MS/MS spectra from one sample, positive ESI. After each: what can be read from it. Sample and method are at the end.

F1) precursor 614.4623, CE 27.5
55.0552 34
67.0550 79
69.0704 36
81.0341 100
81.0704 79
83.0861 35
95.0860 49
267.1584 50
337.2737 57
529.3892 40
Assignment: Ion C34H64NO8+, likely [M+NH4]+ of C34H60O8; structure open.
Peaks:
  55.0552 C4H7+
  67.0550 C5H7+
  69.0704 C5H9+
  81.0341 C5H5O+
  81.0704 C6H9+
  83.0861 C6H11+
  95.0860 C7H11+
  267.1584 C15H23O4+
  337.2737 C21H37O3+
  529.3892 C33H53O5+ (loss of CH11NO3)

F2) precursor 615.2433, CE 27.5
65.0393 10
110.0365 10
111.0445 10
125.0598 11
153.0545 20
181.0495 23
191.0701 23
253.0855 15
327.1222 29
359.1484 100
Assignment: Ion C32H39O12+, likely [M+H]+ of C32H38O12; structure open.
Ranked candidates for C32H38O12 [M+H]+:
  COc1cc(C(=O)C(CO)Oc2c(OC)cc(C3Oc4c(OC)cc(CCCO)cc4C3CO)cc2OC)cc(OC)c1O (in silico) 0.21
  other 0.79
Peaks:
  65.0393 C5H5+
  111.0445 C6H7O2+
  125.0598 C7H9O2+
  153.0545 C8H9O3+
  181.0495 C9H9O4+
  191.0701 C11H11O3+
  253.0855 C16H13O3+
  327.1222 C19H19O5+
  359.1484 C20H23O6+

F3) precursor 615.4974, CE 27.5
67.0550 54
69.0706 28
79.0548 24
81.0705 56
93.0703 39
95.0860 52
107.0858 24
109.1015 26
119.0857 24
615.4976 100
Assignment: Ion C39H67O5+, likely [M+H]+ of C39H66O5; structure open. Likely class: Glycerolipids.
Peaks:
  67.0550 C5H7+
  69.0706 C5H9+
  79.0548 C6H7+
  81.0705 C6H9+
  93.0703 C7H9+
  95.0860 C7H11+
  107.0858 C8H11+
  109.1015 C8H13+
  119.0857 C9H11+
  615.4976 C39H67O5+ (precursor)

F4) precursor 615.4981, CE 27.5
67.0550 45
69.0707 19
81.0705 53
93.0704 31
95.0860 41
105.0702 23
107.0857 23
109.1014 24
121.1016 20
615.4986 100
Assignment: Ion C39H67O5+, likely [M+H]+ of C39H66O5; structure open. Likely class: Glycerolipids.
Peaks:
  67.0550 C5H7+
  69.0707 C5H9+
  81.0705 C6H9+
  93.0704 C7H9+
  95.0860 C7H11+
  105.0702 C8H9+
  107.0857 C8H11+
  109.1014 C8H13+
  121.1016 C9H13+
  615.4986 C39H67O5+ (precursor)

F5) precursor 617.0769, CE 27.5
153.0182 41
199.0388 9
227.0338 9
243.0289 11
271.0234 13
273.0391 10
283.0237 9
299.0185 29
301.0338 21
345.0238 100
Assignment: Ion C27H21O17+, likely [M+H]+ of C27H20O17; structure open. Likely class: Tannins.
Peaks:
  153.0182 C7H5O4+
  199.0388 C12H7O3+
  227.0338 C13H7O4+
  243.0289 C13H7O5+
  273.0391 C14H9O6+
  301.0338 C15H9O7+
  345.0238 C16H9O9+

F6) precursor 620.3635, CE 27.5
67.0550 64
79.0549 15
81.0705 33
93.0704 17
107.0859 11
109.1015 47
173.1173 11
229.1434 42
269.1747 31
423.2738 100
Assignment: Ion C30H54NO12+, likely [M+NH4]+ of C30H50O12; structure open.
Peaks:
  67.0550 C5H7+
  79.0549 C6H7+
  81.0705 C6H9+
  93.0704 C7H9+
  107.0859 C8H11+
  109.1015 C8H13+
  173.1173 C9H17O3+
  229.1434 C12H21O4+
  269.1747 C15H25O4+
  423.2738 C24H39O6+

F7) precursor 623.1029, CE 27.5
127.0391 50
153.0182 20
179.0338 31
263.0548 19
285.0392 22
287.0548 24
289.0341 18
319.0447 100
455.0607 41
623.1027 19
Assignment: Best ion formula, uncertain: C30H23O15+.
Peaks:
  127.0391 C6H7O3+
  153.0182 C7H5O4+
  179.0338 C9H7O4+
  263.0548 C13H11O6+
  285.0392 C15H9O6+
  287.0548 C15H11O6+
  289.0341 C14H9O7+
  319.0447 C15H11O8+
  455.0607 C22H15O11+
  623.1027 C30H23O15+ (precursor)

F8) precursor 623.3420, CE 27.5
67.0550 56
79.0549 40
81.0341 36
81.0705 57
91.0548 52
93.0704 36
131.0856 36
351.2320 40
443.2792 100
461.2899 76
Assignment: Composition C33H51O11+; not identified further.
Peaks:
  67.0550 C5H7+
  79.0549 C6H7+
  81.0341 C5H5O+
  81.0705 C6H9+
  91.0548 C7H7+
  93.0704 C7H9+
  131.0856 C10H11+
  351.2320 C24H31O2+
  443.2792 C27H39O5+
  461.2899 C27H41O6+

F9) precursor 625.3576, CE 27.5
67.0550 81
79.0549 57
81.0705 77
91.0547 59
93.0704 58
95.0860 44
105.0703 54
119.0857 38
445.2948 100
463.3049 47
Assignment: Composition C33H53O11+; not identified further.
Peaks:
  67.0550 C5H7+
  79.0549 C6H7+
  81.0705 C6H9+
  91.0547 C7H7+
  93.0704 C7H9+
  95.0860 C7H11+
  105.0703 C8H9+
  119.0857 C9H11+
  445.2948 C27H41O5+
  463.3049 C27H43O6+

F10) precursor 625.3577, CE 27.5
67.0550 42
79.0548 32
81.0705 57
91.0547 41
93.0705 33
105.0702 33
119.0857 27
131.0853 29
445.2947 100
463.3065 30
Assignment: Composition C33H53O11+; not identified further.
Peaks:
  67.0550 C5H7+
  79.0548 C6H7+
  81.0705 C6H9+
  91.0547 C7H7+
  93.0705 C7H9+
  105.0702 C8H9+
  119.0857 C9H11+
  131.0853 C10H11+
  445.2947 C27H41O5+
  463.3065 C27H43O6+

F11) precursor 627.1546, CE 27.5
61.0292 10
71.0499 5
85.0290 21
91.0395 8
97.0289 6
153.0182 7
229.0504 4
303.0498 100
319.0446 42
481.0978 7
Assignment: Ion C27H31O17+, likely [M+H]+ of C27H30O17; structure open. Likely class: Flavonoids.
Peaks:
  61.0292 C2H5O2+
  71.0499 C4H7O+
  85.0290 C4H5O2+
  91.0395 C3H7O3+
  97.0289 C5H5O2+
  153.0182 C7H5O4+
  229.0504 C13H9O4+
  303.0498 C15H11O7+
  319.0446 C15H11O8+
  481.0978 C21H21O13+

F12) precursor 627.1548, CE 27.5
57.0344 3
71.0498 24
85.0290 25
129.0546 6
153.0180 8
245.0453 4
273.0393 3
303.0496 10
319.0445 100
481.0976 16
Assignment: Ion C27H31O17+, likely [M+H]+ of C27H30O17; structure open. Likely class: Flavonoids.
Peaks:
  71.0498 C4H7O+
  85.0290 C4H5O2+
  129.0546 C6H9O3+
  153.0180 C7H5O4+
  303.0496 C15H11O7+
  319.0445 C15H11O8+
  481.0976 C21H21O13+

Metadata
Source given for the study: Morella rubra
Acquired on: Q Exactive
Title: Reference metabolome of Morella rubra, several tissues, redundant spectra removed
